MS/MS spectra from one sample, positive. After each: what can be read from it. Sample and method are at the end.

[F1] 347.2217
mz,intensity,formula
347.222,100,C21H31O4+ (precursor)
329.210,13,C21H29O3+ (H2O lost)
315.174,2,
311.199,14,C21H27O2+ (2 H2O lost)
293.190,4,C21H25O+ (3 H2O lost)
287.200,7,C19H27O2+ (C2H4O2 lost)
283.205,3,C20H27O+ (CH2O2 + H2O lost)
269.190,27,C19H25O+ (C2H6O3 lost)
267.175,8,C19H23O+ (C2H8O3 lost)
253.159,2,
251.179,3,C19H23+ (C2H8O4 lost)
241.159,8,C17H21O+
229.159,8,C16H21O+
223.148,4,
211.148,2,
209.133,2,
195.116,2,
189.127,2,
185.132,3,C14H17+
171.115,2,
121.101,2,
107.085,3,C8H11+
93.070,2,
85.065,62,C5H9O+
79.982,2,
58.039,1,
53.944,1,
Interpretation: Ion formula C21H31O4+; adduct and structure open. Elutes at 262 s.

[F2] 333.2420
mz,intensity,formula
333.242,100,C21H33O3+ (precursor)
315.232,25,C21H31O2+ (H2O lost)
297.222,12,C21H29O+ (2 H2O lost)
289.216,13,C19H29O2+ (C2H4O lost)
279.210,10,C21H27+ (3 H2O lost)
255.211,9,C19H27+ (C2H6O3 lost)
209.117,7,C12H17O3+
199.148,6,C15H19+
189.163,7,C14H21+
189.127,7,C13H17O+
185.133,9,C14H17+
183.102,16,C10H15O3+
175.148,18,C13H19+
173.132,11,C13H17+
165.091,6,C10H13O2+
161.133,20,C12H17+
159.117,13,C12H15+
157.101,6,C12H13+
153.091,7,C9H13O2+
149.132,22,C11H17+
147.117,16,C11H15+
145.101,16,C11H13+
135.117,18,C10H15+
135.080,6,C9H11O+
133.101,15,C10H13+
131.085,10,C10H11+
123.117,6,C9H15+
121.101,17,C9H13+
119.086,18,C9H11+
109.101,14,C8H13+
107.085,29,C8H11+
105.070,11,C8H9+
97.101,10,C7H13+
95.086,21,C7H11+
93.070,14,C7H9+
81.070,20,C6H9+
Interpretation: Ion formula C21H33O3+; adduct and structure open. Elutes at 254 s.
Candidates, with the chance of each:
Alfaxalone, CC(=O)C1CCC2C3CCC4CC(O)CCC4(C)C3C(=O)CC12C as [M+H]+: 0.48
Tetrahydrodeoxycortisol, CC12CCC(O)CC1CCC1C2CCC2(C)C1CCC2(O)C(=O)CO as [M+H-H2O]+: 0.06
CC12CCC(O)CC1CCC1C2CCC2(C)C1CCC2(O)CC(=O)O as [M+H-H2O]+: 0.03
none of these: 0.43

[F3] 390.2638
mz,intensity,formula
390.265,100,C23H36NO4+ (precursor)
355.733,2,
316.798,3,
290.213,4,
272.201,16,C18H26NO+
101.102,2,
97.126,2,
Interpretation: Ion formula C23H36NO4+; adduct and structure open. Elutes at 253 s.

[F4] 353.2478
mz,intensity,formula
353.249,100,C24H33O2+ (precursor)
335.236,19,C24H31O+ (H2O lost)
225.164,4,C17H21+
214.002,4,
213.269,4,
213.164,4,C16H21+
211.148,7,C16H19+
209.133,5,C16H17+
206.857,4,
197.132,5,C15H17+
171.117,5,C13H15+
161.132,4,C12H17+
159.117,8,C12H15+
157.101,8,C12H13+
147.118,6,C11H15+
145.101,8,C11H13+
131.086,4,C10H11+
119.085,4,C9H11+
107.085,4,C8H11+
105.069,4,C8H9+
101.857,3,
95.085,5,C7H11+
85.882,4,
81.070,5,C6H9+
72.038,4,
68.912,3,
64.919,3,
55.055,4,C4H7+
Interpretation: Ion formula C24H33O2+; adduct and structure open. Class: Steroids and steroid derivatives. Elutes at 251 s.

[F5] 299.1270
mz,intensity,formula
281.116,15,C18H17O3+ (H2O lost)
263.106,21,C18H15O2+ (2 H2O lost)
245.096,3,C18H13O+ (3 H2O lost)
235.112,8,C17H15O+ (CH2O2 + H2O lost)
161.060,2,C10H9O2+
159.080,2,C11H11O+
149.060,7,C9H9O2+
145.065,3,C10H9O+
134.068,3,
133.065,100,C9H9O+
121.065,4,C8H9O+
107.049,59,C7H7O+
105.070,2,C8H9+
Interpretation: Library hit: Enterolactone; C18H18O4; [M+H]+; O=C1OCC(Cc2cccc(O)c2)C1Cc1cccc(O)c1. Elutes at 255 s.

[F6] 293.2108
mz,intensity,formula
293.210,100,C18H29O3+ (precursor)
275.201,12,C18H27O2+ (H2O lost)
265.216,9,C17H29O2+ (CO lost)
249.155,6,
168.102,42,
153.091,7,C9H13O2+
151.112,27,C10H15O+
149.096,6,C10H13O+
147.117,6,C11H15+
145.101,13,C11H13+
135.117,10,C10H15+
133.101,9,C10H13+
131.086,6,C10H11+
129.095,6,
123.117,7,C9H15+
121.101,28,C9H13+
119.086,6,C9H11+
109.102,26,C8H13+
107.086,26,C8H11+
105.069,7,C8H9+
97.102,7,C7H13+
97.065,6,C6H9O+
95.085,46,C7H11+
93.070,30,C7H9+
91.054,8,C7H7+
83.086,10,C6H11+
81.070,48,C6H9+
79.055,24,C6H7+
71.086,5,C5H11+
71.050,5,C4H7O+
69.071,7,C5H9+
67.055,42,C5H7+
55.055,12,C4H7+
Interpretation: Ion formula C18H29O3+; adduct and structure open. Elutes at 256 s.

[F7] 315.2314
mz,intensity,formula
315.232,100,C21H31O2+ (precursor)
297.221,13,C21H29O+ (H2O lost)
279.211,6,C21H27+ (2 H2O lost)
273.221,5,C19H29O+ (C2H2O lost)
271.205,4,C19H27O+ (C2H4O lost)
259.169,5,C17H23O2+ (C4H8 lost)
255.210,34,C19H27+ (C2H4O2 lost)
253.195,7,C19H25+ (C2H6O2 lost)
229.196,5,C17H25+ (C4H6O2 lost)
227.180,6,C17H23+ (C4H8O2 lost)
199.149,8,C15H19+
187.148,6,C14H19+
185.132,9,C14H17+
175.148,15,C13H19+
173.133,11,C13H17+
171.117,7,C13H15+
163.148,8,C12H19+
161.133,19,C12H17+
159.117,12,C12H15+
157.101,5,C12H13+
149.132,12,C11H17+
147.117,15,C11H15+
145.101,9,C11H13+
135.117,11,C10H15+
133.101,15,C10H13+
131.085,9,C10H11+
123.117,12,C9H15+
121.101,15,C9H13+
119.086,15,C9H11+
109.101,20,C8H13+
107.086,21,C8H11+
105.070,10,C8H9+
97.101,5,C7H13+
95.085,17,C7H11+
93.070,13,C7H9+
81.070,17,C6H9+
Interpretation: Ion formula C21H31O2+; adduct and structure open. Elutes at 255 s.

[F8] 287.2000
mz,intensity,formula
287.200,100,C19H27O2+ (precursor)
269.189,12,C19H25O+ (H2O lost)
251.180,2,C19H23+ (2 H2O lost)
245.190,2,C17H25O+ (C2H2O lost)
243.174,3,C17H23O+ (C2H4O lost)
241.196,2,C18H25+ (CH2O2 lost)
229.158,2,C16H21O+ (C3H6O lost)
227.180,10,C17H23+ (C2H4O2 lost)
225.164,2,C17H21+ (C2H6O2 lost)
211.150,2,
187.148,2,C14H19+
185.132,3,C14H17+
183.117,2,C14H15+
177.127,2,C12H17O+
173.132,2,C13H17+
172.018,2,
171.117,3,C13H15+
169.101,2,C13H13+
161.097,2,C11H13O+
159.117,7,C12H15+
157.102,2,
147.116,2,C11H15+
145.101,8,C11H13+
137.096,2,C9H13O+
135.117,2,C10H15+
133.101,2,C10H13+
123.081,2,C8H11O+
119.086,6,C9H11+
109.101,2,C8H13+
109.064,2,C7H9O+
107.086,3,C8H11+
95.086,7,C7H11+
93.070,2,C7H9+
91.055,1,C7H7+
81.070,2,C6H9+
Interpretation: Ion formula C19H27O2+; adduct and structure open. Elutes at 253 s.

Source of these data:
Organism or sample type: Rattus norvegicus
Mass spectrometer: Q Exactive
Run details: material: cecum; setting: site MI; extract: 50% MeOH; method: C18 reverse phase, positive mode, Q Exactive
Dataset: CMI - SEED - Cecum Metabolomics
MassIVE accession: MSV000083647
